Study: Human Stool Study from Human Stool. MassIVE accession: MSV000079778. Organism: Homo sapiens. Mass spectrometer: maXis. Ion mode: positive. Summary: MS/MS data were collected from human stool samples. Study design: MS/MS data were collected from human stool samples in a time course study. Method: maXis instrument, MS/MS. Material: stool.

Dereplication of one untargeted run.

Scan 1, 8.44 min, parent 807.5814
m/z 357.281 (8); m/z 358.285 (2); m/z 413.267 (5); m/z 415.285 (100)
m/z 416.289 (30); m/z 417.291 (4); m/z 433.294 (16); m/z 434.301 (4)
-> Composition C48H80NaO8+; not identified further. Likely class: Steroids and steroid derivatives.
Peak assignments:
  357.281 C24H37O2+
  413.267 C24H38NaO4+

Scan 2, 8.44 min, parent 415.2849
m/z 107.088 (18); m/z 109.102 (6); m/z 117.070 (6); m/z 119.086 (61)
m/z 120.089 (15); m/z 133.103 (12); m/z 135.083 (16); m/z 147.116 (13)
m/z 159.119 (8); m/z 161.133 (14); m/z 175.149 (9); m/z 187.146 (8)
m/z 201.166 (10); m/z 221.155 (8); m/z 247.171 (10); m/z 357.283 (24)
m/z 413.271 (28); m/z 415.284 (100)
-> Level 3: C24H40O4 | [M+Na]+ | ChenoDeoxyCholic acid or isomer | C(C)(CCC(=O)O)C1CCC2C3C(O)CC4CC(O)CCC4(C)C3CCC12C. Compound class: Steroids and steroid derivatives. Possibly an in-source product of 1.
Peak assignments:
  109.102 C8H13+
  117.070 C9H9+
  119.086 C9H11+
  133.103 C10H13+
  159.119 C12H15+
  161.133 C12H17+
  175.149 C13H19+
  201.166 C15H21+
  221.155 C14H21O2+
  247.171 C16H23O2+
  357.283 C24H37O2+ loss of H3NaO2
  415.284 precursor

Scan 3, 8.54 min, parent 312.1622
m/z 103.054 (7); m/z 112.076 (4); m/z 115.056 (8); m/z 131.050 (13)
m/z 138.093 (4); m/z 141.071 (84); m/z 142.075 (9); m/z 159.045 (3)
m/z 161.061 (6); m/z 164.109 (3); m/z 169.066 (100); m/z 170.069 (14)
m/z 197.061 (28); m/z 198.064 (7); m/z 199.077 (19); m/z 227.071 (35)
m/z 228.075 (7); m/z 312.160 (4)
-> Composition C19H22NO3+; not identified further. Likely class: Benzodioxoles.
Peak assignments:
  103.054 C8H7+
  112.076 C6H10NO+
  131.050 C9H7O+
  141.071 C11H9+
  161.061 C10H9O2+
  169.066 C12H9O+
  197.061 C13H9O2+
  199.077 C13H11O2+
  227.071 C14H11O3+ loss of C5H11N
  312.160 precursor

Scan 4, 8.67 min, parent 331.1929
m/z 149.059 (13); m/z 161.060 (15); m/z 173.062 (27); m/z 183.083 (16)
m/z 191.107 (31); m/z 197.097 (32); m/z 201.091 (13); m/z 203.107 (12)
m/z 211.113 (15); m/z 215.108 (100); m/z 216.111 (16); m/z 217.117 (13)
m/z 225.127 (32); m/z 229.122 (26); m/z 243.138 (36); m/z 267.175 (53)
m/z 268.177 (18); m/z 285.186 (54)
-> Tentative: carnosol (C20H26O4, [M+H]+), CC(C)c1cc2c(c(O)c1O)C13CCCC(C)(C)C1CC2OC3=O, or a close isomer.
Peak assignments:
  149.059 C9H9O2+
  191.107 C12H15O2+
  197.097 C14H13O+
  201.091 C13H13O2+
  203.107 C13H15O2+
  211.113 C15H15O+
  215.108 C14H15O2+
  229.122 C15H17O2+
  243.138 C16H19O2+ loss of C4H8O2
  267.175 C19H23O+ loss of CH2O2 + H2O
  285.186 C19H25O2+ loss of CH2O2

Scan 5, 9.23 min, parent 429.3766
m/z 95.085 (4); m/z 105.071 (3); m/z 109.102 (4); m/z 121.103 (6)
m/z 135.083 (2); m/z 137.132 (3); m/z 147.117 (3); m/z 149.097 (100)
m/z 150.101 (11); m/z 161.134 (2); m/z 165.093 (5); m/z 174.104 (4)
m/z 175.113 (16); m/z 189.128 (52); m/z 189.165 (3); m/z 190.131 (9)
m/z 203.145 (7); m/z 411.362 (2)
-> Composition C29H49O2+; not identified further. Likely class: Prenol lipids.
Peak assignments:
  149.097 C10H13O+
  175.113 C12H15O+
  189.128 C13H17O+
  203.145 C14H19O+

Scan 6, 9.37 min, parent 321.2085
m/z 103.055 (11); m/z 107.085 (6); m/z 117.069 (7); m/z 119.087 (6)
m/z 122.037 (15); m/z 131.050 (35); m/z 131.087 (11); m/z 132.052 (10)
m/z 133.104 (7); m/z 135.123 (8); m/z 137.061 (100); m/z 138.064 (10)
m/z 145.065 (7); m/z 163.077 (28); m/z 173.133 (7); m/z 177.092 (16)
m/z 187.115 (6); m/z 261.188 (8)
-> Composition C19H29O4+; not identified further.
Peak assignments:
  103.055 C8H7+
  119.087 C9H11+
  122.037 C7H6O2+•
  131.050 C9H7O+
  131.087 C10H11+
  137.061 C8H9O2+
  145.065 C10H9O+
  163.077 C10H11O2+
  173.133 C13H17+
  177.092 C11H13O2+

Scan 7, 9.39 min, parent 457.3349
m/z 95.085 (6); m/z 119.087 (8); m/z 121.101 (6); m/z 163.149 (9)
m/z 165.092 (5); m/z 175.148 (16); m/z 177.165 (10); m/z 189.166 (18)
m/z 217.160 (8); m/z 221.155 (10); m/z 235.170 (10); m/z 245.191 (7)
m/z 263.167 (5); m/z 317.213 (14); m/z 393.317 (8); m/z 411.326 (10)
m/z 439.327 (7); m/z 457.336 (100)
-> Composition C29H45O4+; not identified further.
Peak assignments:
  95.085 C7H11+
  121.101 C9H13+
  163.149 C12H19+
  165.092 C10H13O2+
  175.148 C13H19+
  177.165 C13H21+
  189.166 C14H21+
  217.160 C15H21O+
  221.155 C14H21O2+
  235.170 C15H23O2+
  245.191 C17H25O+
  263.167 C16H23O3+
  317.213 C20H29O3+
  393.317 C28H41O+ loss of CH2O2 + H2O
  411.326 C28H43O2+ loss of CH2O2
  457.336 precursor

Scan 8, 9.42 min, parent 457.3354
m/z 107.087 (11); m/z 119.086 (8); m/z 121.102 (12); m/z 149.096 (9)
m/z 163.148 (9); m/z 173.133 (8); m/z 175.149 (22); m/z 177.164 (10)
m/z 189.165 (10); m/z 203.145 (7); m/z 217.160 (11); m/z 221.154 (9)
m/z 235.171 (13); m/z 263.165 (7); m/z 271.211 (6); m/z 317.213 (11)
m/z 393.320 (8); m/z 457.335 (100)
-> Composition C29H45O4+; not identified further.
Peak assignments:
  107.087 C8H11+
  119.086 C9H11+
  121.102 C9H13+
  149.096 C10H13O+
  173.133 C13H17+
  175.149 C13H19+
  177.164 C13H21+
  189.165 C14H21+
  203.145 C14H19O+
  217.160 C15H21O+
  221.154 C14H21O2+
  235.171 C15H23O2+
  263.165 C16H23O3+
  317.213 C20H29O3+
  457.335 precursor

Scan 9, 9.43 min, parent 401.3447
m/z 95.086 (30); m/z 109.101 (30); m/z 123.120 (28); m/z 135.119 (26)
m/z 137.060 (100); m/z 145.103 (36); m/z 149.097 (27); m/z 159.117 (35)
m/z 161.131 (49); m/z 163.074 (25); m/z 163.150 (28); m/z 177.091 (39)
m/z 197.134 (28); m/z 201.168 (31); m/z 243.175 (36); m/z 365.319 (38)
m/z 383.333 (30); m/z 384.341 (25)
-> Composition C27H45O2+; not identified further.
Structure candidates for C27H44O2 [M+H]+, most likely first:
  7-Oxocholesterol, CC(C)CCCC(C)C1CCC2C3C(=O)C=C4CC(O)CCC4(C)C3CCC12C, p=30%
  5alpha-Cholestane-3,6-dione, CC(C)CCCC(C)C1CCC2C3CC(=O)C4CC(=O)CCC4(C)C3CCC12C, p=9%
  alfacalcidol, C=C1C(=CC=C2CCCC3(C)C2CCC3C(C)CCCC(C)C)CC(O)CC1O, p=9%
  none of these, p=52%
Peak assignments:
  95.086 C7H11+
  109.101 C8H13+
  137.060 C8H9O2+
  149.097 C10H13O+
  159.117 C12H15+
  163.150 C12H19+
  177.091 C11H13O2+
  197.134 C15H17+
  243.175 C17H23O+
  383.333 C27H43O+ loss of H2O
  384.341 C27H44O+•

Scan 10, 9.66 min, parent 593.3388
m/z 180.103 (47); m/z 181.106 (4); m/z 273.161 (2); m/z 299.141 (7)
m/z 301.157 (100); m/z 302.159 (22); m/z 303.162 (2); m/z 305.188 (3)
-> Composition C33H45N4O6+; not identified further. Likely class: Tetrapyrroles and derivatives.
Peak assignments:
  180.103 C10H14NO2+
  299.141 C17H19N2O3+
  301.157 C17H21N2O3+

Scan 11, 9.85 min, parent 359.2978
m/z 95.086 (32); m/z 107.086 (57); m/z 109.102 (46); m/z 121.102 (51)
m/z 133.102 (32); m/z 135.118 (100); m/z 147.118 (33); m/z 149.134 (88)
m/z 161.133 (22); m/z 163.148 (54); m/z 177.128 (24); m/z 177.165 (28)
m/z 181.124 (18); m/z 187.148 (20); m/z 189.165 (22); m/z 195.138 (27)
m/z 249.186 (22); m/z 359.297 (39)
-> [M+H-H2O]+, C24H40O3, C1CC(O)CC2CCC3C(CCC4(C)C(C(C)CCC(=O)O)CCC34)C12C, Lithocholic acid [level 2].
Peak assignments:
  95.086 C7H11+
  107.086 C8H11+
  109.102 C8H13+
  121.102 C9H13+
  133.102 C10H13+
  135.118 C10H15+
  147.118 C11H15+
  149.134 C11H17+
  161.133 C12H17+
  163.148 C12H19+
  177.128 C12H17O+
  177.165 C13H21+
  181.124 C11H17O2+
  187.148 C14H19+
  189.165 C14H21+
  195.138 C12H19O2+
  249.186 C16H25O2+
  359.297 precursor

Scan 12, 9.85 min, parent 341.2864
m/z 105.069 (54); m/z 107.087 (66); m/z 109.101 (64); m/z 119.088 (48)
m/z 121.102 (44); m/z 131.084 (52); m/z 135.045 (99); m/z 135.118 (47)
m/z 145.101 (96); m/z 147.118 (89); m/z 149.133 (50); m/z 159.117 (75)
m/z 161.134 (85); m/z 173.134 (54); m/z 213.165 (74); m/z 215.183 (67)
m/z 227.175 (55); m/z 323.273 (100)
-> Composition C24H37O+; not identified further. Likely class: Steroids and steroid derivatives.
Structure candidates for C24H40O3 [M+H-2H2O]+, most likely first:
  CC(CCCO)C1CCC2C3CCC4CC(O)CCC4(C)C3CC(=O)C12C, p=5%
  CC(CCC=O)C1CCC2C3C(O)CC4CCCCC4(C)C3CC(O)C12C, p=5%
  none of these, p=90%
Peak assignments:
  105.069 C8H9+
  107.087 C8H11+
  109.101 C8H13+
  121.102 C9H13+
  135.118 C10H15+
  145.101 C11H13+
  147.118 C11H15+
  149.133 C11H17+
  159.117 C12H15+
  161.134 C12H17+
  173.134 C13H17+
  213.165 C16H21+
  323.273 C24H35+ loss of H2O

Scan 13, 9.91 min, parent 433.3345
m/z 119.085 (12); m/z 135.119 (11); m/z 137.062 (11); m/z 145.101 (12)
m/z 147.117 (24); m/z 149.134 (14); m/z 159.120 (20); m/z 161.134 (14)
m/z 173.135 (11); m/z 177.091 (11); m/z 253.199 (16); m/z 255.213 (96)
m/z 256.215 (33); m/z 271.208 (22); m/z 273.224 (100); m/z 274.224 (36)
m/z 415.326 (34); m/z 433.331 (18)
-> Likely formula C27H44O4 ([M+H]+, ion C27H45O4+).
Peak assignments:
  119.085 C9H11+
  145.101 C11H13+
  147.117 C11H15+
  161.134 C12H17+
  177.091 C11H13O2+
  255.213 C19H27+
  271.208 C19H27O+
  273.224 C19H29O+
  433.331 precursor

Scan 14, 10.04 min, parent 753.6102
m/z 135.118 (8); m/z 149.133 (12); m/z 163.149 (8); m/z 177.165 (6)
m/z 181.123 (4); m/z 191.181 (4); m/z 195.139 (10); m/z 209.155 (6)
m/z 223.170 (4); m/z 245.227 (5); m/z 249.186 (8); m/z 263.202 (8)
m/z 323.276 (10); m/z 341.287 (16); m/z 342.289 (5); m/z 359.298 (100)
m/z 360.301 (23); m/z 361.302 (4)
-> Composition C48H81O6+; not identified further. Likely class: Steroids and steroid derivatives.
Peak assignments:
  135.118 C10H15+
  149.133 C11H17+
  163.149 C12H19+
  177.165 C13H21+
  195.139 C12H19O2+
  209.155 C13H21O2+
  223.170 C14H23O2+
  245.227 C18H29+
  249.186 C16H25O2+
  263.202 C17H27O2+
  323.276 C24H35+
  341.287 C24H37O+
  359.298 C24H39O2+

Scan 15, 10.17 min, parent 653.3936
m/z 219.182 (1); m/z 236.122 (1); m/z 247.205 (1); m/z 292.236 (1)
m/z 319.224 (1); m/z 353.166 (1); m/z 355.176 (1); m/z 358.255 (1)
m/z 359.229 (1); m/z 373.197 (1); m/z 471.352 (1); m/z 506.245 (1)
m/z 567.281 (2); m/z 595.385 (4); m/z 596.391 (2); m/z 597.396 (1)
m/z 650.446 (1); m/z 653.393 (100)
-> Likely formula C33H58O11 ([M+Na]+, ion C33H58NaO11+). This ion alone may not settle the call.
Peak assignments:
  236.122 C17H16O+•
  319.224 C18H32NaO3+
  567.281 C27H44NaO11+ loss of C6H14
  597.396 C31H58NaO9+ loss of C2O2
  653.393 precursor

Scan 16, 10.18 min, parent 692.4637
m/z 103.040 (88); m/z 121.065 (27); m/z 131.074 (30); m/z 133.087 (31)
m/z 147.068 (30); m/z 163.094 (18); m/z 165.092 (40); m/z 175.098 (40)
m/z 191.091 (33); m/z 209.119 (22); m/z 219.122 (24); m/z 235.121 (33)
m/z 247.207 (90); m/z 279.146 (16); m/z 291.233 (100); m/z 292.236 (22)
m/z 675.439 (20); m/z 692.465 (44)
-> Composition C35H66NO12+; not identified further.
Peak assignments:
  103.040 C4H7O3+
  121.065 C8H9O+
  133.087 C6H13O3+
  165.092 C10H13O2+
  175.098 C8H15O4+
  209.119 C12H17O3+
  219.122 C10H19O5+
  235.121 C13H17NO3+•
  247.207 C17H27O+
  279.146 C12H23O7+
  291.233 C19H31O2+
  675.439 C35H63O12+ loss of NH3
  692.465 precursor

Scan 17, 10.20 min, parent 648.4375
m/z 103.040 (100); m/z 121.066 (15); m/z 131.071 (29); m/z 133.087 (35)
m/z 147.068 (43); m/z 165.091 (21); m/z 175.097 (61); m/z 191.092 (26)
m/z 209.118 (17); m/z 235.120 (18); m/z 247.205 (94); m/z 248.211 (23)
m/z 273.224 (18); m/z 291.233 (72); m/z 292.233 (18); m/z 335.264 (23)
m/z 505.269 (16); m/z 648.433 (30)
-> Composition C33H62NO11+; not identified further.
Peak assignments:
  103.040 C4H7O3+
  121.066 C8H9O+
  131.071 C6H11O3+
  133.087 C6H13O3+
  165.091 C10H13O2+
  175.097 C8H15O4+
  191.092 C8H15O5+
  209.118 C12H17O3+
  235.120 C10H19O6+
  247.205 C17H27O+
  291.233 C19H31O2+
  335.264 C24H33N+•
  505.269 C24H41O11+
  648.433 precursor

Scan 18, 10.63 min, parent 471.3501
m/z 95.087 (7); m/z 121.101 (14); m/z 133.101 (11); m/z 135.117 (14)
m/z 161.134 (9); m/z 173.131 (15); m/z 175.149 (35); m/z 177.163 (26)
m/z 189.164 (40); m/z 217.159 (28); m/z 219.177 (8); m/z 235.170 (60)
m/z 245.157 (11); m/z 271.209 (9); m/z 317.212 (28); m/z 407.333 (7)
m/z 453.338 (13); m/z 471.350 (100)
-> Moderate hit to enoxolone, CC12CCC3C(C)(C)C(O)CCC3(C)C1C(=O)C=C1C3CC(C)(C(=O)O)CCC3(C)CCC12C; C30H46O4 as [M+H]+. The formula is firmer than the structure. Ambiguous: CC1(C(=O)O)CCC2(C)CCC3(C)C(=C2C1)CC(=O)C1C2(C)CCC(O)C(C)(C)C2CCC13C fits too.
Peak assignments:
  95.087 C7H11+
  121.101 C9H13+
  133.101 C10H13+
  135.117 C10H15+
  161.134 C12H17+
  175.149 C13H19+
  189.164 C14H21+
  217.159 C15H21O+
  235.170 C15H23O2+
  317.212 C20H29O3+
  407.333 C29H43O+ loss of CH2O2 + H2O
  471.350 precursor

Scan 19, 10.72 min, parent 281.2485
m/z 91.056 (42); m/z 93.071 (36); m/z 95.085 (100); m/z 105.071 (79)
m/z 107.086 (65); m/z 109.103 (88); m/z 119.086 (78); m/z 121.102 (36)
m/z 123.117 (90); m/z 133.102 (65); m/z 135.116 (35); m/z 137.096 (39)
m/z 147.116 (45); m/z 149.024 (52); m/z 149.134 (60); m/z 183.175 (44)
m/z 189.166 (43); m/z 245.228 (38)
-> Composition C18H33O2+; not identified further. Likely class: Fatty Acyls.
Peak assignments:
  93.071 C7H9+
  95.085 C7H11+
  105.071 C8H9+
  107.086 C8H11+
  109.103 C8H13+
  119.086 C9H11+
  121.102 C9H13+
  123.117 C9H15+
  133.102 C10H13+
  137.096 C9H13O+
  149.134 C11H17+
  183.175 C12H23O+ loss of C6H10O
  245.228 C18H29+ loss of 2 H2O

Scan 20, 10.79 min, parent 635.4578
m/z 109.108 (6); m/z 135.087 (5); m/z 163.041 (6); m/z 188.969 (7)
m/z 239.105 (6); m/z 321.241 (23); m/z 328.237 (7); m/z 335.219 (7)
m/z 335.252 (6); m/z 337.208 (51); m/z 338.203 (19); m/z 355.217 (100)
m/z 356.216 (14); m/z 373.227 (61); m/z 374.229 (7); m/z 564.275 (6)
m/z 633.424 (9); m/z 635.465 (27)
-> No confident match or formula.

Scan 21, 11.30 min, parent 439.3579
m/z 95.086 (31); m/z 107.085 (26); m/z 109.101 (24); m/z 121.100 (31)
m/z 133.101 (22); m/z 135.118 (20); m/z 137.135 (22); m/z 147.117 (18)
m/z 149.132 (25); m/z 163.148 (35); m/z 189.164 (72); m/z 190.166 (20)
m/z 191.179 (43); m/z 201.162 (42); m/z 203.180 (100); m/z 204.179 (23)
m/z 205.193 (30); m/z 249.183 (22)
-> Composition C30H47O2+; not identified further. Likely class: Prenol lipids.
Peak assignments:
  95.086 C7H11+
  109.101 C8H13+
  133.101 C10H13+
  135.118 C10H15+
  147.117 C11H15+
  163.148 C12H19+
  189.164 C14H21+
  191.179 C14H23+
  203.180 C15H23+

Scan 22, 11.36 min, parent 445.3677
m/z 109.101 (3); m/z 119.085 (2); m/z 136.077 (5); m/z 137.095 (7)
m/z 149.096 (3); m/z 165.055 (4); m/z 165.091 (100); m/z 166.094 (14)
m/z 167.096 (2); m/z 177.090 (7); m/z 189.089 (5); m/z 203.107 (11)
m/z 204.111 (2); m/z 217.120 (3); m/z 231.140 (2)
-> Composition C29H49O3+; not identified further. Likely class: Prenol lipids.
Structure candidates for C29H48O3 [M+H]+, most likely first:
  Cc1c(C)c2c(c(C)c1O)CC(=O)C(C)(CCCC(C)CCCC(C)CCCC(C)C)O2, p=7%
  Cc1c(C)c2c(c(C)c1O)CCC(C)(CCCC(C)CCCC(C)CCCC(C)C=O)O2 (in silico), p=5%
  none of these, p=88%
Peak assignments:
  165.055 C9H9O3+
  165.091 C10H13O2+
  203.107 C13H15O2+
